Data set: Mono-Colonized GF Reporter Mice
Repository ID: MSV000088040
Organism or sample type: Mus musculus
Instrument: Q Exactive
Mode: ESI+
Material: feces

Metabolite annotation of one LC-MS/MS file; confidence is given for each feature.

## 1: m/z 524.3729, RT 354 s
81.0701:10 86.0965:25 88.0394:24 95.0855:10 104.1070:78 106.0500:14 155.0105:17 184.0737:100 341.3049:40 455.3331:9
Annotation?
LPC 18:0, C26H54NO7P, [M+H]+; lysophosphatidylcholine by its class-specific fragments.
Assigned peaks: 81.0701: C6H9+; 86.0965: C5H12N+; 88.0394: C3H6NO2+; 95.0855: C7H11+; 104.1070: C5H14NO+; 106.0500: C3H8NO3+; 155.0105: C3H8O5P+; 184.0737: C5H15NO4P+; 341.3049: C21H41O3+

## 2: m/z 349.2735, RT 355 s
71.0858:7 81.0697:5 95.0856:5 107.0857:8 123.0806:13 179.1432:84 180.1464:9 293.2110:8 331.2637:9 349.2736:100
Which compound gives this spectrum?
The ion is C22H37O3+.
Assigned peaks: 71.0858: C5H11+; 81.0697: C6H9+; 95.0856: C7H11+; 107.0857: C8H11+; 123.0806: C8H11O+; 179.1432: C12H19O+; 293.2110: C18H29O3+; 331.2637: C22H35O2+; 349.2736: precursor

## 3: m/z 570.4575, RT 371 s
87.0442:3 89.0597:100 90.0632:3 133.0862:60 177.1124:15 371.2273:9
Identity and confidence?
Likely formula C29H60O9 ([M+NH4]+, ion C29H64NO9+). Class: Organooxygen compounds.
Possible structures for C29H60O9 [M+NH4]+ (probability): 0.26 CCCCCCCCCCCC(C)OCCOCCOCCOCCOCCOCCOCCOCCO; 0.14 CCCCCCCCCCCCCOCCOCCOCCOCCOCCOCCOCCOCCO; 0.04 CCCCCCCCCCC(CC)OCCOCCOCCOCCOCCOCCOCCOCCO (in silico); 0.03 CCCCCCC(CCCCCC)OCCOCCOCCOCCOCCOCCOCCOCCO (in silico); 0.53 none of these
Assigned peaks: 89.0597: C4H9O2+; 133.0862: C6H13O3+; 177.1124: C8H17O4+; 371.2273: C16H35O9+

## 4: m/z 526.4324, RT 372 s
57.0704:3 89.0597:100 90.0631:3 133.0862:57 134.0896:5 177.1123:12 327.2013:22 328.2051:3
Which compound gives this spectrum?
Likely formula C27H56O8 ([M+NH4]+, ion C27H60NO8+). Class: Organooxygen compounds.
Possible structures for C27H56O8 [M+NH4]+ (probability): 0.19 CCCCCCCCCCCCCOCCOCCOCCOCCOCCOCCOCCO; 0.10 CCCCCCCCCCCC(C)OCCOCCOCCOCCOCCOCCOCCO (in silico); 0.71 none of these
Assigned peaks: 327.2013: C14H31O8+

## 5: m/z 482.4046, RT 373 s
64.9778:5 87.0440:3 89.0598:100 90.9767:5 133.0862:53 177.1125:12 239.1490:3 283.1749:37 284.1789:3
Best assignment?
Likely formula C25H52O7 ([M+NH4]+, ion C25H56NO7+). Class: Organooxygen compounds.
Possible structures for C25H52O7 [M+NH4]+ (probability): 0.28 CCCCCCCCCCCCCOCCOCCOCCOCCOCCOCCO; 0.06 CCCCCCCCCCCC(C)OCCOCCOCCOCCOCCOCCO (in silico); 0.66 none of these
Assigned peaks: 283.1749: C12H27O7+

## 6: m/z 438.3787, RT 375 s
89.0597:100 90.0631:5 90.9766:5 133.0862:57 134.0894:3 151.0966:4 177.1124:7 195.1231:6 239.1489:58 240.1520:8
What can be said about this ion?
Likely formula C23H48O6 ([M+NH4]+, ion C23H52NO6+).
Possible structures for C23H48O6 [M+NH4]+ (probability): 0.13 2-[2-[2-[2-(2-tridecoxyethoxy)ethoxy]ethoxy]ethoxy]ethanol, CCCCCCCCCCCCCOCCOCCOCCOCCOCCO; 0.08 CCCCCCCCCCCC(C)OCCOCCOCCOCCOCCO (in silico); 0.03 CCCCCCCC(CCCCC)OCCOCCOCCOCCOCCO; 0.76 none of these
Assigned peaks: 195.1231: C8H19O5+; 239.1489: C10H23O6+

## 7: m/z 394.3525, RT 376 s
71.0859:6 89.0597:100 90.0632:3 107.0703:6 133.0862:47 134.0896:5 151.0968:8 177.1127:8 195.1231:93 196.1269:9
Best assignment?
Likely formula C21H44O5 ([M+NH4]+, ion C21H48NO5+). Class: Organooxygen compounds.
Possible structures for C21H44O5 [M+NH4]+ (probability): 0.13 2-[2-[2-(2-tridecoxyethoxy)ethoxy]ethoxy]ethanol, CCCCCCCCCCCCCOCCOCCOCCOCCO; 0.06 2-[2-[2-(2-tridecan-7-yloxyethoxy)ethoxy]ethoxy]ethanol, CCCCCCC(CCCCCC)OCCOCCOCCOCCO; 0.04 CCCCCCCCCCCC(C)OCCOCCOCCOCCO (in silico); 0.77 none of these
Assigned peaks: 71.0859: C5H11+; 107.0703: C4H11O3+; 151.0968: C6H15O4+; 195.1231: C8H19O5+

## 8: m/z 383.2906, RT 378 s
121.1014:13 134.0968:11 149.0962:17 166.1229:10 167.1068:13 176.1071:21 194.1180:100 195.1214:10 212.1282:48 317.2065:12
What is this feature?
Likely formula C21H35NO4 ([M+NH4]+, ion C21H39N2O4+).
Assigned peaks: 121.1014: C9H13+; 134.0968: C9H12N+; 149.0962: C10H13O+; 166.1229: C10H16NO+; 167.1068: C10H15O2+; 176.1071: C11H14NO+; 194.1180: C11H16NO2+; 212.1282: C11H18NO3+

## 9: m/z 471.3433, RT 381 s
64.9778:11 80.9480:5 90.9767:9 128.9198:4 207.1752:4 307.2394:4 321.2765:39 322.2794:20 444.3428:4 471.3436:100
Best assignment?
No annotation.

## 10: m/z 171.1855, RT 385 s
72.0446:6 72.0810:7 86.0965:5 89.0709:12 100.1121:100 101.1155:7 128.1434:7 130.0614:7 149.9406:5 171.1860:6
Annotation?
Likely formula C10H22N2 ([M+H]+, ion C10H23N2+).
Assigned peaks: 72.0810: C4H10N+; 86.0965: C5H12N+; 100.1121: C6H14N+; 128.1434: C8H18N+; 171.1860: precursor

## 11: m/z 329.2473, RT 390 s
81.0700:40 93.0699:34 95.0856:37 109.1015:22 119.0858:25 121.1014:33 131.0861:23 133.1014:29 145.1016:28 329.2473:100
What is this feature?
The ion is C22H33O2+.
Assigned peaks: 81.0700: C6H9+; 93.0699: C7H9+; 95.0856: C7H11+; 109.1015: C8H13+; 119.0858: C9H11+; 121.1014: C9H13+; 131.0861: C10H11+; 133.1014: C10H13+; 145.1016: C11H13+; 329.2473: precursor

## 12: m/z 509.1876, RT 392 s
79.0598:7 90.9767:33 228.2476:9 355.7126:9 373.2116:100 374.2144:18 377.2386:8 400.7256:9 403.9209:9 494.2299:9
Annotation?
Not annotated.

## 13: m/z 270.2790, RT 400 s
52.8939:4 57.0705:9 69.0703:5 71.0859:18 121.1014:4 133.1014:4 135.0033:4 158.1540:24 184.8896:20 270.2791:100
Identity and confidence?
Likely formula C17H35NO ([M+H]+, ion C17H36NO+).
Possible structures for C17H35NO [M+H]+ (probability): 0.14 N-octylnonanamide, CCCCCCCCNC(=O)CCCCCCCC; 0.12 N,N-bis(2-ethylhexyl)formamide, CCCCC(CC)CN(C=O)CC(CC)CCCC; 0.04 N,N-dioctylformamide, CCCCCCCCN(C=O)CCCCCCCC; 0.04 7-methyl-N-octyloctanamide, CCCCCCCCNC(=O)CCCCCC(C)C; 0.66 none of these
Assigned peaks: 57.0705: C4H9+; 69.0703: C5H9+; 71.0859: C5H11+; 121.1014: C9H13+; 158.1540: C9H20NO+; 270.2791: precursor

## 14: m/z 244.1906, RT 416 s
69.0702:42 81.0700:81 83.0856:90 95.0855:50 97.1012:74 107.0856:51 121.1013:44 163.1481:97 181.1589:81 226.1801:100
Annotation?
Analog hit: Brassylic acid | O=C(O)CCCCCCCCCCCC(=O)O | [M+H]+ | delta -0.9840 | +HN -O. (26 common, 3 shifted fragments) Ion C13H26NO3+, neutral C13H25NO3. The scaffold is a hypothesis.
Assigned peaks: 69.0702: C5H9+; 81.0700: C6H9+; 83.0856: C6H11+; 95.0855: C7H11+; 97.1012: C7H13+; 107.0856: C8H11+; 121.1013: C9H13+; 163.1481: C12H19+; 181.1589: C12H21O+; 226.1801: C13H24NO2+

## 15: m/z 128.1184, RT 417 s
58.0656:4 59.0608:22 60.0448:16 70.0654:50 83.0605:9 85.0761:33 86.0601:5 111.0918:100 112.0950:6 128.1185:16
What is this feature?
The ion is C6H14N3+.
Possible structures for C6H13N3 [M+H]+ (probability): 0.10 2-(2-methyl-4,5-dihydroimidazol-1-yl)ethanamine, CC1=NCCN1CCN; 0.90 none of these
Assigned peaks: 58.0656: C3H8N+; 59.0608: C2H7N2+; 70.0654: C4H8N+; 83.0605: C4H7N2+; 85.0761: C4H9N2+; 111.0918: C6H11N2+; 128.1185: precursor

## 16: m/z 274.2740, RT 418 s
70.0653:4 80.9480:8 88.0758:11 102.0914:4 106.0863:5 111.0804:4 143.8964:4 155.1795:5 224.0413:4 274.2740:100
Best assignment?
The ion is C16H36NO2+.
Possible structures (probability): 0.30 Palmitic acid, CCCCCCCCCCCCCCCC(=O)O as [M+NH4]+; 0.30 Lauryldiethanolamine, CCCCCCCCCCCCN(CCO)CCO as [M+H]+; 0.40 none of these
Assigned peaks: 70.0653: C4H8N+; 88.0758: C4H10NO+; 102.0914: C5H12NO+; 106.0863: C4H12NO2+; 111.0804: C7H11O+; 155.1795: C11H23+; 274.2740: precursor

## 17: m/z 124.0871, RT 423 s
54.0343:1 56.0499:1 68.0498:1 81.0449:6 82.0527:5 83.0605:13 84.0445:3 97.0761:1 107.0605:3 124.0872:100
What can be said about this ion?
The ion is C6H10N3+.
Assigned peaks: 54.0343: C3H4N+; 56.0499: C3H6N+; 68.0498: C4H6N+; 81.0449: C4H5N2+; 83.0605: C4H7N2+; 97.0761: C5H9N2+; 107.0605: C6H7N2+; 124.0872: precursor

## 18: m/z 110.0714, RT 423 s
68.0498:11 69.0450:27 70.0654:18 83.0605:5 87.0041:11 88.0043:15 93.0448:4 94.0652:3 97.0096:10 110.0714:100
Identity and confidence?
The ion is C5H8N3+.
Assigned peaks: 68.0498: C4H6N+; 69.0450: C3H5N2+; 70.0654: C4H8N+; 83.0605: C4H7N2+; 93.0448: C5H5N2+

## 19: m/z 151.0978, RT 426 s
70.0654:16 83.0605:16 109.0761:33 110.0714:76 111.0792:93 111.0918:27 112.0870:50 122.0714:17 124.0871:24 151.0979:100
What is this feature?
The ion is C7H11N4+.
Assigned peaks: 70.0654: C4H8N+; 83.0605: C4H7N2+; 109.0761: C6H9N2+; 110.0714: C5H8N3+; 111.0918: C6H11N2+; 112.0870: C5H10N3+; 122.0714: C6H8N3+; 124.0871: C6H10N3+; 151.0979: precursor

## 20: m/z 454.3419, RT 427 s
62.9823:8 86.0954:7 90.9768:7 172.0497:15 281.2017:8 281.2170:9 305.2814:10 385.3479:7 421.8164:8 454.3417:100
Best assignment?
Not annotated.

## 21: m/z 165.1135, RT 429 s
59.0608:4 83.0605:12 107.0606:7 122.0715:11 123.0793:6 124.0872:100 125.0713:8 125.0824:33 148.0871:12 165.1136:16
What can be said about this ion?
The ion is C8H13N4+.
Assigned peaks: 59.0608: C2H7N2+; 83.0605: C4H7N2+; 107.0606: C6H7N2+; 122.0715: C6H8N3+; 124.0872: C6H10N3+; 125.0824: C5H9N4+; 148.0871: C8H10N3+; 165.1136: precursor

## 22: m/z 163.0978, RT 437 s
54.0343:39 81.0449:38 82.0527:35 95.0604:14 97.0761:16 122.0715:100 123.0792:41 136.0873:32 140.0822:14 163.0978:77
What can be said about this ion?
The ion is C8H11N4+.
Assigned peaks: 54.0343: C3H4N+; 81.0449: C4H5N2+; 95.0604: C5H7N2+; 97.0761: C5H9N2+; 122.0715: C6H8N3+; 123.0792: C6H9N3+•; 136.0873: C7H10N3+; 163.0978: precursor

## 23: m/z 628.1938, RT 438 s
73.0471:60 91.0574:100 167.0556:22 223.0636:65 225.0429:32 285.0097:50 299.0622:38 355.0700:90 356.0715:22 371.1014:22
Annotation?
No confident match or formula.

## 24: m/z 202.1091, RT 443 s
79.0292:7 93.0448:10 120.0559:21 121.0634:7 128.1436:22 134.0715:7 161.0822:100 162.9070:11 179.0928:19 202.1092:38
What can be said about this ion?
The ion is C10H12N5+.
Assigned peaks: 79.0292: C4H3N2+; 93.0448: C5H5N2+; 120.0559: C6H6N3+; 134.0715: C7H8N3+; 161.0822: C8H9N4+; 202.1092: precursor

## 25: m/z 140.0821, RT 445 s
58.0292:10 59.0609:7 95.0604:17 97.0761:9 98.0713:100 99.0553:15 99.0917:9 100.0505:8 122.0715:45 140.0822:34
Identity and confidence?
Likely formula C6H9N3O ([M+H]+, ion C6H10N3O+).
Assigned peaks: 58.0292: C2H4NO+; 59.0609: C2H7N2+; 95.0604: C5H7N2+; 97.0761: C5H9N2+; 98.0713: C4H8N3+; 99.0553: C4H7N2O+; 100.0505: C3H6N3O+; 122.0715: C6H8N3+; 140.0822: precursor

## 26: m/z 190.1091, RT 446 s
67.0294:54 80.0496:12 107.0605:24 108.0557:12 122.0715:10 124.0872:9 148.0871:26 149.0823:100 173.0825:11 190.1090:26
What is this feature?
The ion is C9H12N5+.
Assigned peaks: 67.0294: C3H3N2+; 80.0496: C5H6N+; 107.0605: C6H7N2+; 108.0557: C5H6N3+; 122.0715: C6H8N3+; 124.0872: C6H10N3+; 148.0871: C8H10N3+; 149.0823: C7H9N4+; 173.0825: C9H9N4+; 190.1090: precursor

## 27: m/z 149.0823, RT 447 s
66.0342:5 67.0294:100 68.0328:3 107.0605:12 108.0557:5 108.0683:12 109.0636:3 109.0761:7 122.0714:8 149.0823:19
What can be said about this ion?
The ion is C7H9N4+.
Assigned peaks: 66.0342: C4H4N+; 67.0294: C3H3N2+; 107.0605: C6H7N2+; 108.0557: C5H6N3+; 108.0683: C6H8N2+•; 109.0761: C6H9N2+; 122.0714: C6H8N3+; 149.0823: precursor

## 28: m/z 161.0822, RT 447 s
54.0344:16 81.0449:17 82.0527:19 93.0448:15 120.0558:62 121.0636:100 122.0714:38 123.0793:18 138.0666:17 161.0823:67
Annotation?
The ion is C8H9N4+.
Assigned peaks: 54.0344: C3H4N+; 81.0449: C4H5N2+; 93.0448: C5H5N2+; 120.0558: C6H6N3+; 121.0636: C6H7N3+•; 122.0714: C6H8N3+; 161.0823: precursor

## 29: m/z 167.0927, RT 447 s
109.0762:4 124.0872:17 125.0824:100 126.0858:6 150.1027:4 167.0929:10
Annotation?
The ion is C7H11N4O+. Class: Organonitrogen compounds.
Assigned peaks: 124.0872: C6H10N3+; 125.0824: C5H9N4+; 167.0929: precursor

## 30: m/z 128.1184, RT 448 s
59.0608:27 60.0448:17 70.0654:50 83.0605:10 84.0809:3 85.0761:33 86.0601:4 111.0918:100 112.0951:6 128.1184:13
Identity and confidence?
The ion is C6H14N3+.
Possible structures for C6H13N3 [M+H]+ (probability): 0.10 2-(2-methyl-4,5-dihydroimidazol-1-yl)ethanamine, CC1=NCCN1CCN; 0.90 none of these
Assigned peaks: 59.0608: C2H7N2+; 70.0654: C4H8N+; 83.0605: C4H7N2+; 85.0761: C4H9N2+; 111.0918: C6H11N2+; 128.1184: precursor

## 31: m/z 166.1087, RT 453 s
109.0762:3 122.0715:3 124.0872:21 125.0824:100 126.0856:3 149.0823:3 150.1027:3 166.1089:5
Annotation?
The ion is C7H12N5+.
Assigned peaks: 124.0872: C6H10N3+; 125.0824: C5H9N4+; 166.1089: precursor

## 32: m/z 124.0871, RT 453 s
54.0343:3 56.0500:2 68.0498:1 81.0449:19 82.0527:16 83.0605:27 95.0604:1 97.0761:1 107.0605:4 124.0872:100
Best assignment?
The ion is C6H10N3+.
Assigned peaks: 54.0343: C3H4N+; 56.0500: C3H6N+; 68.0498: C4H6N+; 81.0449: C4H5N2+; 83.0605: C4H7N2+; 95.0604: C5H7N2+; 97.0761: C5H9N2+; 107.0605: C6H7N2+; 124.0872: precursor

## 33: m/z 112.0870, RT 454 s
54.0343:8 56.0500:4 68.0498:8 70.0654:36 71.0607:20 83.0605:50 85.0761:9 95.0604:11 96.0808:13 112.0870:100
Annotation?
The ion is C5H10N3+.
Assigned peaks: 54.0343: C3H4N+; 56.0500: C3H6N+; 68.0498: C4H6N+; 70.0654: C4H8N+; 71.0607: C3H7N2+; 83.0605: C4H7N2+; 85.0761: C4H9N2+; 95.0604: C5H7N2+; 112.0870: precursor

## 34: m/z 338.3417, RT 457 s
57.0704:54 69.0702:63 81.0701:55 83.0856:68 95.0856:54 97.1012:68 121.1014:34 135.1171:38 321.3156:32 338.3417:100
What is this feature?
Lipid FA 22:1 amide (C22H43NO, [M+H]+), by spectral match. (fatty acid amide).
Assigned peaks: 57.0704: C4H9+; 69.0702: C5H9+; 81.0701: C6H9+; 83.0856: C6H11+; 95.0856: C7H11+; 97.1012: C7H13+; 121.1014: C9H13+; 135.1171: C10H15+; 321.3156: C22H41O+; 338.3417: precursor

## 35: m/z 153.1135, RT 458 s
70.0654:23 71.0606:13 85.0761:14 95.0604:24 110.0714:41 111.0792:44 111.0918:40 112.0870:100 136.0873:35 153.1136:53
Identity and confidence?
The ion is C7H13N4+.
Assigned peaks: 70.0654: C4H8N+; 71.0606: C3H7N2+; 85.0761: C4H9N2+; 95.0604: C5H7N2+; 110.0714: C5H8N3+; 111.0918: C6H11N2+; 112.0870: C5H10N3+; 136.0873: C7H10N3+; 153.1136: precursor

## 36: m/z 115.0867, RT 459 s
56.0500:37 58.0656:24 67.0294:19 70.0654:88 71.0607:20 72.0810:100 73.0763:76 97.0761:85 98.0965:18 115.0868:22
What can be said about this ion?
Likely formula C5H10N2O ([M+H]+, ion C5H11N2O+).
Assigned peaks: 56.0500: C3H6N+; 58.0656: C3H8N+; 67.0294: C3H3N2+; 70.0654: C4H8N+; 71.0607: C3H7N2+; 72.0810: C4H10N+; 73.0763: C3H9N2+; 97.0761: C5H9N2+; 115.0868: precursor

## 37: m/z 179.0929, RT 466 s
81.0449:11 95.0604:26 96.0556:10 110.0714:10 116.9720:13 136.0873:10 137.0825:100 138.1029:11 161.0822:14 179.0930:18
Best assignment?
The ion is C8H11N4O+.
Assigned peaks: 81.0449: C4H5N2+; 95.0604: C5H7N2+; 96.0556: C4H6N3+; 110.0714: C5H8N3+; 136.0873: C7H10N3+; 137.0825: C6H9N4+; 161.0822: C8H9N4+; 179.0930: precursor

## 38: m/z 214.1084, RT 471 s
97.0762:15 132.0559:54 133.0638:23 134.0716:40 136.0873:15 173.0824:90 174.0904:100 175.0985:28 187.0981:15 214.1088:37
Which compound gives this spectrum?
The ion is C11H12N5+.
Assigned peaks: 97.0762: C5H9N2+; 132.0559: C7H6N3+; 133.0638: C7H7N3+•; 134.0716: C7H8N3+; 136.0873: C7H10N3+; 173.0824: C9H9N4+; 174.0904: C9H10N4+•; 175.0985: C9H11N4+; 187.0981: C10H11N4+; 214.1088: precursor
